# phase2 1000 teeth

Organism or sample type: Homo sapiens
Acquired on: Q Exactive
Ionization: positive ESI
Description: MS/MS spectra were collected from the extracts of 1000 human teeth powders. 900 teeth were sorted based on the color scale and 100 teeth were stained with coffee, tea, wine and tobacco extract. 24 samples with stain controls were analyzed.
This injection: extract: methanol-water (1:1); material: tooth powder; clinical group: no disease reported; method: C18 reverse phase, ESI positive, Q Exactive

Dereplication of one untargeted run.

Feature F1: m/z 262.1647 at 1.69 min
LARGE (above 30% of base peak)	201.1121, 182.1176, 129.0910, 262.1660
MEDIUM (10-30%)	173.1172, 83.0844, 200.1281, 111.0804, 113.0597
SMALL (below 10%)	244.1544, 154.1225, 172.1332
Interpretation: Composition C12H24NO5+; not identified further. (p = 1.00).
Assigned peaks: 111.0804 C7H11O+; 113.0597 C6H9O2+; 129.0910 C7H13O2+; 154.1225 C9H16NO+; 172.1332 C9H18NO2+ loss of C3H6O3; 173.1172 C9H17O3+ loss of C3H7NO2; 182.1176 C10H16NO2+ loss of C2H8O3; 200.1281 C10H18NO3+ loss of C2H6O2; 201.1121 C10H17O4+ loss of C2H7NO; 244.1544 C12H22NO4+ loss of H2O; 262.1660 C12H24NO5+ precursor

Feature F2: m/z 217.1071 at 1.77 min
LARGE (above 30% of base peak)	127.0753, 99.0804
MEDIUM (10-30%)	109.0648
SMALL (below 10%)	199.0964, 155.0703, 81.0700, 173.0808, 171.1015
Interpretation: Composition C10H17O5+; not identified further. (p = 0.99).
Assigned peaks: 81.0700 C6H9+; 99.0804 C6H11O+; 109.0648 C7H9O+; 127.0753 C7H11O2+ loss of C3H6O3; 155.0703 C8H11O3+ loss of C2H6O2; 171.1015 C9H15O3+ loss of CH2O2; 173.0808 C8H13O4+ loss of C2H4O; 199.0964 C10H15O4+ loss of H2O

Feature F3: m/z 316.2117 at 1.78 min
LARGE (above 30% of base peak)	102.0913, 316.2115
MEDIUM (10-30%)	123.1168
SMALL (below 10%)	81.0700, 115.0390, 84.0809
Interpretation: Ion C16H30NO5+, likely [M+H]+ of C16H29NO5; structure open. Class: Fatty Acyls. (p = 0.90).
Ranked candidates for C16H29NO5 [M+H]+: COC(=O)CCC(=O)OCCN1C(C)(C)CC(O)CC1(C)C 11%; CC1(C)CC(OC(=O)CCCC(=O)O)CC(C)(C)N1CCO (in silico) 3%; COC(=O)CCC(=O)OC1CC(C)(C)N(CCO)C(C)(C)C1 (in silico) 3%; none of these 83%
Assigned peaks: 81.0700 C6H9+; 84.0809 C5H10N+; 102.0913 C5H12NO+; 115.0390 C5H7O3+; 123.1168 C9H15+; 316.2115 C16H30NO5+ precursor

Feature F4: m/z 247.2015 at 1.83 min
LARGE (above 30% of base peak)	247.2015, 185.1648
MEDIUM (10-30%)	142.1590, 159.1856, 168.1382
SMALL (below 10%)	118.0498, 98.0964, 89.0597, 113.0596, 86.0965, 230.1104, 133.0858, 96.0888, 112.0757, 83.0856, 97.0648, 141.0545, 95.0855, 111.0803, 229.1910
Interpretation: Ion C12H27N2O3+, likely [M+H]+ of C12H26N2O3; structure open. Class: Carboxylic acids and derivatives. (p = 0.84).
Ranked candidates for C12H26N2O3 [M+H]+: NCCCCCCCCCNC(=O)OCCO (in silico) 13%; none of these 87%
Assigned peaks: 83.0856 C6H11+; 86.0965 C5H12N+; 95.0855 C7H11+; 97.0648 C6H9O+; 98.0964 C6H12N+; 111.0803 C7H11O+; 112.0757 C6H10NO+; 113.0596 C6H9O2+; 118.0498 C4H8NO3+; 142.1590 C9H20N+; 159.1856 C9H23N2+ loss of C3H4O3; 168.1382 C10H18NO+ loss of C2H9NO2; 185.1648 C10H21N2O+ loss of C2H6O2; 229.1910 C12H25N2O2+ loss of H2O; 247.2015 C12H27N2O3+ precursor

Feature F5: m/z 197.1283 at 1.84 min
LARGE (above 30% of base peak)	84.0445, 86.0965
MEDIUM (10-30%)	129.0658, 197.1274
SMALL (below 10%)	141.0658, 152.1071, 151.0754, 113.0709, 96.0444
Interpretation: Composition C10H17N2O2+; not identified further. Class: Carboxylic acids and derivatives. (p = 0.93).
Assigned peaks: 84.0445 C4H6NO+; 86.0965 C5H12N+; 96.0444 C5H6NO+; 113.0709 C5H9N2O+ loss of C5H8O; 129.0658 C5H9N2O2+ loss of C5H8; 141.0658 C6H9N2O2+ loss of C4H8; 151.0754 C9H11O2+ loss of CH6N2; 152.1071 C9H14NO+ loss of CH3NO; 197.1274 C10H17N2O2+ precursor

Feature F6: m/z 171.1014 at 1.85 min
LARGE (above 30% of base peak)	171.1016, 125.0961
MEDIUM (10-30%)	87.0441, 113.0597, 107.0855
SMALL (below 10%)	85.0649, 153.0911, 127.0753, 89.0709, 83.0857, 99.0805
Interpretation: Composition C9H15O3+; not identified further. (p = 0.99).
Assigned peaks: 83.0857 C6H11+ loss of C3H4O3; 85.0649 C5H9O+ loss of C4H6O2; 87.0441 C4H7O2+ loss of C5H8O; 99.0805 C6H11O+ loss of C3H4O2; 107.0855 C8H11+ loss of CH2O2 + H2O; 113.0597 C6H9O2+ loss of C3H6O; 125.0961 C8H13O+ loss of CH2O2; 127.0753 C7H11O2+ loss of C2H4O; 153.0911 C9H13O2+ loss of H2O; 171.1016 C9H15O3+ precursor

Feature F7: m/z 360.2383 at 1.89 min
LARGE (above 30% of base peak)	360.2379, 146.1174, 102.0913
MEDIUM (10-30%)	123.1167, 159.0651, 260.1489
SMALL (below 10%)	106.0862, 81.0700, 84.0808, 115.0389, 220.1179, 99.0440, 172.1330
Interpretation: Ion C18H34NO6+, likely [M+H]+ of C18H33NO6; structure open. (p = 0.99).
Ranked candidates for C18H33NO6 [M+H]+: COC(=O)CCC(=O)OC1CC(C)(C)N(OCC(C)(C)O)C(C)(C)C1 4%; CC(C)(O)CON1C(C)(C)CC(OC(=O)CCCC(=O)O)CC1(C)C 3%; CC1(C)CC(O)CC(C)(C)N1CCOCCOC(=O)CCCC(=O)O (in silico) 3%; none of these 90%
Assigned peaks: 81.0700 C6H9+; 84.0808 C5H10N+; 99.0440 C5H7O2+; 102.0913 C5H12NO+; 106.0862 C4H12NO2+; 115.0389 C5H7O3+; 123.1167 C9H15+; 146.1174 C7H16NO2+; 159.0651 C7H11O4+; 172.1330 C9H18NO2+; 220.1179 C9H18NO5+; 260.1489 C12H22NO5+; 360.2379 C18H34NO6+ precursor

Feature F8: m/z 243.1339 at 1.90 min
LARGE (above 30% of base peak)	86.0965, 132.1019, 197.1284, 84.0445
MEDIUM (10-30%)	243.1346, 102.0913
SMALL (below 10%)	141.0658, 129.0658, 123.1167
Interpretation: Composition C11H19N2O4+; not identified further. Class: Carboxylic acids and derivatives. (p = 1.00).
Assigned peaks: 84.0445 C4H6NO+; 86.0965 C5H12N+; 102.0913 C5H12NO+; 123.1167 C9H15+; 129.0658 C5H9N2O2+; 132.1019 C6H14NO2+; 141.0658 C6H9N2O2+; 197.1284 C10H17N2O2+ loss of CH2O2; 243.1346 C11H19N2O4+ precursor

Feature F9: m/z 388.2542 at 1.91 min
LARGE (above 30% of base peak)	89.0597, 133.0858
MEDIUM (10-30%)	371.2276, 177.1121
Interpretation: Octaethylene glycol, OCCOCCOCCOCCOCCOCCOCCOCCO; C16H34O9, [M+NH4]+. No standard was run. Class: Organooxygen compounds. (p = 0.91).
Ranked candidates for C16H34O9 [M+NH4]+: Octaethylene glycol, OCCOCCOCCOCCOCCOCCOCCOCCO 91%; none of these 9%
Assigned peaks: 89.0597 C4H9O2+ from *CCOCCO; 133.0858 C6H13O3+ from *CCOCCOCCO; 177.1121 C8H17O4+ from *CCOCCOCCOCCO; 371.2276 C16H35O9+ loss of NH3

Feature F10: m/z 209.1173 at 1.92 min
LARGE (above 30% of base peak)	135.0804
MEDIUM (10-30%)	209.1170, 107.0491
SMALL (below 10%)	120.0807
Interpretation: Composition C12H17O3+; not identified further. (p = 0.99).
Assigned peaks: 107.0491 C7H7O+; 135.0804 C9H11O+ loss of C3H6O2; 209.1170 C12H17O3+ precursor

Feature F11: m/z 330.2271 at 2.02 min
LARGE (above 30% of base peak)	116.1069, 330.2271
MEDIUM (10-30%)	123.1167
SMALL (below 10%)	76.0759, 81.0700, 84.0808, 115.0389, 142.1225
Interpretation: Ion C17H32NO5+, likely [M+H]+ of C17H31NO5; structure open. Class: Fatty Acyls. (p = 0.97).
Ranked candidates for C17H31NO5 [M+H]+: COCCN1C(C)(C)CC(OC(=O)CCCC(=O)O)CC1(C)C (in silico) 9%; COCCN1C(C)(C)CC(OC(=O)CCC(=O)OC)CC1(C)C (in silico) 6%; none of these 85%
Assigned peaks: 76.0759 C3H10NO+; 81.0700 C6H9+; 84.0808 C5H10N+; 115.0389 C5H7O3+; 116.1069 C6H14NO+; 123.1167 C9H15+; 142.1225 C8H16NO+; 330.2271 C17H32NO5+ precursor

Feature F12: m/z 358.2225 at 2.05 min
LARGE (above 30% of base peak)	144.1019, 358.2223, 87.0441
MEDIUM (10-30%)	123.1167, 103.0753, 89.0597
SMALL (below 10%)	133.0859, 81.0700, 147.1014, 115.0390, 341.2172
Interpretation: Composition C18H32NO6+; not identified further. (p = 0.91).
Assigned peaks: 81.0700 C6H9+; 87.0441 C4H7O2+; 89.0597 C4H9O2+; 103.0753 C5H11O2+; 115.0390 C5H7O3+; 123.1167 C9H15+; 133.0859 C6H13O3+; 144.1019 C7H14NO2+; 147.1014 C7H15O3+; 358.2223 C18H32NO6+ precursor

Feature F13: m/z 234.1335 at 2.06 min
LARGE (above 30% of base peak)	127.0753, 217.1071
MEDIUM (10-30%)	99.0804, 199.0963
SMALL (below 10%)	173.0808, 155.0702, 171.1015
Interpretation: Ion C10H20NO5+, likely [M+NH4]+ of C10H16O5; structure open. (p = 0.96).
Assigned peaks: 99.0804 C6H11O+; 127.0753 C7H11O2+; 155.0702 C8H11O3+ loss of C2H9NO2; 171.1015 C9H15O3+ loss of CH5NO2; 173.0808 C8H13O4+ loss of C2H7NO; 199.0963 C10H15O4+ loss of H2O + NH3; 217.1071 C10H17O5+ loss of NH3

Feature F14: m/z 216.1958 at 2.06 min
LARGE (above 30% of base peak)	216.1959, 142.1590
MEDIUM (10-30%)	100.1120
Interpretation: Ion C12H26NO2+, likely [M+H]+ of C12H25NO2; structure open. Class: Carboxylic acids and derivatives. (p = 0.99).
Ranked candidates for C12H25NO2 [M+H]+: 3-(dibutylamino)-2-methylpropanoic acid, CCCCN(CCCC)CC(C)C(=O)O 10%; methyl 3-(dibutylamino)propanoate, CCCCN(CCCC)CCC(=O)OC 5%; none of these 85%
Assigned peaks: 100.1120 C6H14N+; 142.1590 C9H20N+ loss of C3H6O2; 216.1959 C12H26NO2+ precursor

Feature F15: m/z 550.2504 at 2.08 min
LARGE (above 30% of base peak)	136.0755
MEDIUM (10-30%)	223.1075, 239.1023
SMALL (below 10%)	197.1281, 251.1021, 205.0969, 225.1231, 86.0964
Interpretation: Ion C25H36N5O9+, likely [M+H]+ of C25H35N5O9; structure open. Class: Polypeptides. (p = 0.99).
Ranked candidates for C25H35N5O9 [M+H]+: CC(C)CC(NC(=O)C1CCC(=O)N1)C(=O)NC(CO)C(=O)NC(Cc1ccc(O)cc1)C(=O)NCC(=O)O (in silico) 12%; CCC(C)C(NC(=O)C1CCC(=O)N1)C(=O)NC(CO)C(=O)NC(Cc1ccc(O)cc1)C(=O)NCC(=O)O (in silico) 4%; none of these 84%
Assigned peaks: 86.0964 C5H12N+; 136.0755 C8H10NO+; 197.1281 C10H17N2O2+; 205.0969 C11H13N2O2+; 223.1075 C11H15N2O3+; 225.1231 C11H17N2O3+; 239.1023 C11H15N2O4+; 251.1021 C12H15N2O4+

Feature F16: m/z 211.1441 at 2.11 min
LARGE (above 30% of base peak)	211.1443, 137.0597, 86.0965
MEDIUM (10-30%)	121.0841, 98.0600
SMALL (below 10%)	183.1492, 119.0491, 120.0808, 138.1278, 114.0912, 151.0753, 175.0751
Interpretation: Ion C11H19N2O2+, likely [M+H]+ of C11H18N2O2; structure open. (p = 0.94).
Assigned peaks: 86.0965 C5H12N+; 98.0600 C5H8NO+; 114.0912 C6H12NO+ loss of C5H7NO; 119.0491 C8H7O+ loss of C3H12N2O; 120.0808 C8H10N+ loss of C3H9NO2; 137.0597 C8H9O2+ loss of C3H10N2; 138.1278 C9H16N+ loss of C2H3NO2; 151.0753 C9H11O2+ loss of C2H8N2; 183.1492 C10H19N2O+ loss of CO; 211.1443 C11H19N2O2+ precursor

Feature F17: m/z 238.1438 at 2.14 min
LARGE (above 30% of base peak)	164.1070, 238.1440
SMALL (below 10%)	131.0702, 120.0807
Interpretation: Ion C13H20NO3+, likely [M+H]+ of C13H19NO3; structure open. (p = 0.95).
Assigned peaks: 120.0807 C8H10N+; 131.0702 C6H11O3+; 164.1070 C10H14NO+ loss of C3H6O2; 238.1440 C13H20NO3+ precursor

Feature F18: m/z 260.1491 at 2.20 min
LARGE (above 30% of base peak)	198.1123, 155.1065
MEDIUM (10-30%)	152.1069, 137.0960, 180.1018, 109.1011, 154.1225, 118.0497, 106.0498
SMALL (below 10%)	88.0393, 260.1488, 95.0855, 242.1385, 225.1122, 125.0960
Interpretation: Composition C12H22NO5+; not identified further. (p = 1.00).
Assigned peaks: 88.0393 C3H6NO2+; 95.0855 C7H11+; 106.0498 C3H8NO3+; 109.1011 C8H13+; 118.0497 C4H8NO3+; 125.0960 C8H13O+; 137.0960 C9H13O+; 152.1069 C9H14NO+; 154.1225 C9H16NO+; 155.1065 C9H15O2+; 180.1018 C10H14NO2+ loss of C2H8O3; 198.1123 C10H16NO3+ loss of C2H6O2; 225.1122 C12H17O4+ loss of H2O + NH3; 242.1385 C12H20NO4+ loss of H2O; 260.1488 C12H22NO5+ precursor

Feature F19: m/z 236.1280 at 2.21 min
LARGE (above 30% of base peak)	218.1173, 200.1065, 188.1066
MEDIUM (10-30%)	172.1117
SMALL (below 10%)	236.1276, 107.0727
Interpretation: Ion C13H18NO3+, likely [M+H]+ of C13H17NO3; structure open. (p = 0.94).
Assigned peaks: 172.1117 C12H14N+ loss of CH2O2 + H2O; 188.1066 C12H14NO+ loss of CH4O2; 200.1065 C13H14NO+ loss of 2 H2O; 218.1173 C13H16NO2+ loss of H2O; 236.1276 C13H18NO3+ precursor

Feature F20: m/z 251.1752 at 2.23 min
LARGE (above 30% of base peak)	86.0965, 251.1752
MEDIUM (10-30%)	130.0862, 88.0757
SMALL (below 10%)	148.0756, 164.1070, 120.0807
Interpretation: Level 2: Lidocaine-N-Oxide | C14H22N2O2 | [M+H]+ | CC[N+]([O-])(CC)CC(=O)Nc1c(C)cccc1C. Class: Carboxylic acids and derivatives.
Assigned peaks: 86.0965 C5H12N+; 88.0757 C4H10NO+ from *[N+]([O-])(CC)CC; 120.0807 C8H10N+ from *Nc1c(C)cccc1C; 130.0862 C6H12NO2+ from *C(=O)C[N+]([O-])(CC)CC; 148.0756 C9H10NO+ from *C(=O)Nc1c(C)cccc1C; 164.1070 C10H14NO+ from *CC(=O)Nc1c(C)cccc1C; 251.1752 C14H23N2O2+ precursor
